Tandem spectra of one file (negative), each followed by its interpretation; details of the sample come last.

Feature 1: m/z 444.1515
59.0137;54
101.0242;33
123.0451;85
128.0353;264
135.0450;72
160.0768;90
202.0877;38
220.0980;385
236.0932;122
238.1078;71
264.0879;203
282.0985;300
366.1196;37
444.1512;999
Ion formula C19H26NO11-; adduct and structure open. Likely class: Carboxylic acids and derivatives. Estimated probability 1.00. Energy setting: 27.5.
Annotated peaks: 59.0137: C2H3O2-; 101.0242: C4H5O3-; 123.0451: C7H7O2-; 128.0353: C5H6NO3-; 135.0450: C8H7O2-; 160.0768: C10H10NO-; 202.0877: C12H12NO2-; 220.0980: C12H14NO3-; 236.0932: C12H14NO4-; 238.1078: C12H16NO4-; 264.0879: C13H14NO5-; 282.0985: C13H16NO6-; 366.1196: C17H20NO8- (C2H6O3 lost); 444.1512: precursor

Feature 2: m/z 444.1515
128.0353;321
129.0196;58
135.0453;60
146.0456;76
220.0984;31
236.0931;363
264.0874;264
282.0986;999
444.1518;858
Ion formula C19H26NO11-; adduct and structure open. Likely class: Carboxylic acids and derivatives. Estimated probability 1.00. Energy setting: 27.5.
Annotated peaks: 128.0353: C5H6NO3-; 129.0196: C5H5O4-; 135.0453: C8H7O2-; 146.0456: C5H8NO4-; 236.0931: C12H14NO4-; 264.0874: C13H14NO5-; 282.0986: C13H16NO6-; 444.1518: precursor

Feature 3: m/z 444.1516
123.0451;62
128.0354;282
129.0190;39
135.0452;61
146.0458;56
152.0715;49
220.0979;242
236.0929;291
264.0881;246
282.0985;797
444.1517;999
Ion formula C19H26NO11-; adduct and structure open. Likely class: Carboxylic acids and derivatives. Estimated probability 1.00. Energy setting: 27.5.
Annotated peaks: 123.0451: C7H7O2-; 128.0354: C5H6NO3-; 129.0190: C5H5O4-; 135.0452: C8H7O2-; 146.0458: C5H8NO4-; 152.0715: C8H10NO2-; 220.0979: C12H14NO3-; 236.0929: C12H14NO4-; 264.0881: C13H14NO5-; 282.0985: C13H16NO6-; 444.1517: precursor

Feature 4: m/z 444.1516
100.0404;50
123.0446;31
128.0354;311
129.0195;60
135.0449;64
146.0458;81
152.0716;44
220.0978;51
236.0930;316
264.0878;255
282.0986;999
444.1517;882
Ion formula C19H26NO11-; adduct and structure open. Estimated probability 1.00. Energy setting: 27.5.
Annotated peaks: 100.0404: C4H6NO2-; 128.0354: C5H6NO3-; 129.0195: C5H5O4-; 135.0449: C8H7O2-; 146.0458: C5H8NO4-; 152.0716: C8H10NO2-; 220.0978: C12H14NO3-; 236.0930: C12H14NO4-; 264.0878: C13H14NO5-; 282.0986: C13H16NO6-; 444.1517: precursor

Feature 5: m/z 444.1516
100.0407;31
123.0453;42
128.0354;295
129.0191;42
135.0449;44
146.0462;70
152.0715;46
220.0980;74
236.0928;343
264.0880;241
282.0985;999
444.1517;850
Ion formula C19H26NO11-; adduct and structure open. Likely class: Carboxylic acids and derivatives. Estimated probability 1.00. Energy setting: 27.5.
Annotated peaks: 123.0453: C7H7O2-; 128.0354: C5H6NO3-; 129.0191: C5H5O4-; 135.0449: C8H7O2-; 146.0462: C5H8NO4-; 152.0715: C8H10NO2-; 220.0980: C12H14NO3-; 236.0928: C12H14NO4-; 264.0880: C13H14NO5-; 282.0985: C13H16NO6-; 444.1517: precursor

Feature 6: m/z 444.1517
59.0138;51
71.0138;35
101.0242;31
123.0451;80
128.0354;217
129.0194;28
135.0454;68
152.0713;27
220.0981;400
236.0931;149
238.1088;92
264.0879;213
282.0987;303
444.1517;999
Ion formula C19H26NO11-; adduct and structure open. Likely class: Carboxylic acids and derivatives. Estimated probability 1.00. Energy setting: 27.5.
Annotated peaks: 59.0138: C2H3O2-; 71.0138: C3H3O2-; 101.0242: C4H5O3-; 123.0451: C7H7O2-; 128.0354: C5H6NO3-; 129.0194: C5H5O4-; 135.0454: C8H7O2-; 152.0713: C8H10NO2-; 220.0981: C12H14NO3-; 236.0931: C12H14NO4-; 238.1088: C12H16NO4-; 264.0879: C13H14NO5-; 282.0987: C13H16NO6-; 444.1517: precursor

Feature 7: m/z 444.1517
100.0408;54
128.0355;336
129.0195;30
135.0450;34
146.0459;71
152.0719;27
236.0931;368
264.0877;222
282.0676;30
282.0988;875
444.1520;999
Ion formula C19H26NO11-; adduct and structure open. Likely class: Carboxylic acids and derivatives. Estimated probability 1.00. Energy setting: 27.5.
Annotated peaks: 100.0408: C4H6NO2-; 128.0355: C5H6NO3-; 146.0459: C5H8NO4-; 236.0931: C12H14NO4-; 264.0877: C13H14NO5-; 282.0988: C13H16NO6-; 444.1520: precursor

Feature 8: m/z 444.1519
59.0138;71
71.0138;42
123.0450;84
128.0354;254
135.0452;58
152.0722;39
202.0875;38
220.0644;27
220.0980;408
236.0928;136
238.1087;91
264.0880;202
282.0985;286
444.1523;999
Ion formula C19H26NO11-; adduct and structure open. Likely class: Carboxylic acids and derivatives. Estimated probability 1.00. Energy setting: 27.5.
Annotated peaks: 59.0138: C2H3O2-; 71.0138: C3H3O2-; 123.0450: C7H7O2-; 128.0354: C5H6NO3-; 135.0452: C8H7O2-; 152.0722: C8H10NO2-; 202.0875: C12H12NO2-; 220.0980: C12H14NO3-; 236.0928: C12H14NO4-; 238.1087: C12H16NO4-; 264.0880: C13H14NO5-; 282.0985: C13H16NO6-; 444.1523: precursor

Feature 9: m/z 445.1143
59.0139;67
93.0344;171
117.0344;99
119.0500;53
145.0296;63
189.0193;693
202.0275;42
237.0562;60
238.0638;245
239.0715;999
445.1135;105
Ion C22H21O10-, likely [M-H]- of C22H22O10; structure open. Estimated probability 0.95. Energy setting: 27.5.
Annotated peaks: 59.0139: C2H3O2-; 93.0344: C6H5O-; 117.0344: C8H5O-; 119.0500: C8H7O-; 145.0296: C9H5O2-; 237.0562: C15H9O3-; 238.0638: C15H10O3-•; 239.0715: C15H11O3-; 445.1135: precursor

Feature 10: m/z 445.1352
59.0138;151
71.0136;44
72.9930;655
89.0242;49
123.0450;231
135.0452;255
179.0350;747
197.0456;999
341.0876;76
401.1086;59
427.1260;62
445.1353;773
Ion C19H25O12-, likely [M-H]- of C19H26O12; structure open. Estimated probability 0.99. Energy setting: 27.5.
Annotated peaks: 59.0138: C2H3O2-; 71.0136: C3H3O2-; 72.9930: C2HO3-; 89.0242: C3H5O3-; 123.0450: C7H7O2-; 135.0452: C8H7O2-; 179.0350: C9H7O4-; 197.0456: C9H9O5-; 341.0876: C15H17O9-; 401.1086: C17H21O11- (C2H4O lost); 427.1260: C19H23O11- (H2O lost); 445.1353: precursor

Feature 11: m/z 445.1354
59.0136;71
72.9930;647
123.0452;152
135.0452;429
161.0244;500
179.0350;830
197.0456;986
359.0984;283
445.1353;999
Ion C19H25O12-, likely [M-H]- of C19H26O12; structure open. Estimated probability 0.98. Energy setting: 27.5.
Annotated peaks: 59.0136: C2H3O2-; 72.9930: C2HO3-; 123.0452: C7H7O2-; 135.0452: C8H7O2-; 161.0244: C9H5O3-; 179.0350: C9H7O4-; 197.0456: C9H9O5-; 359.0984: C15H19O10- (C4H6O2 lost); 445.1353: precursor

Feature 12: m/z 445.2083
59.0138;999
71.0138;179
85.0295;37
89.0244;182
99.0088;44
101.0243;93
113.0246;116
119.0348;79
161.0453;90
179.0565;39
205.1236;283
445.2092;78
Ion C21H33O10-, likely [M-H]- of C21H34O10; structure open. Likely class: Prenol lipids. Estimated probability 0.71. Energy setting: 27.5.
Annotated peaks: 59.0138: C2H3O2-; 71.0138: C3H3O2-; 89.0244: C3H5O3-; 99.0088: C4H3O3-; 101.0243: C4H5O3-; 113.0246: C5H5O3-; 119.0348: C4H7O4-; 161.0453: C6H9O5-; 205.1236: C13H17O2-; 445.2092: precursor
Ranked candidates: CC(C=CC1(O)C(C)(C)CC(OC2OC(CO)C(O)C(O)C2O)CC1(C)O)=CC(=O)O as [M-H]- (0.05); CC(=O)C=CC=C1C(C)(C)CC(OC2OC(CO)C(O)C(O)C2O)CC1(C)O as [M+HCOO]- (0.04); CC(=CCC(COC1OC(CO)C(O)C(O)C1O)C(C)C(=O)O)CC1CC(C)C(=O)O1 as [M-H]- (0.03); something else (0.88)

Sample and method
Source given for the study: Coptis chinensis
Mass spectrometer: Q Exactive
Study: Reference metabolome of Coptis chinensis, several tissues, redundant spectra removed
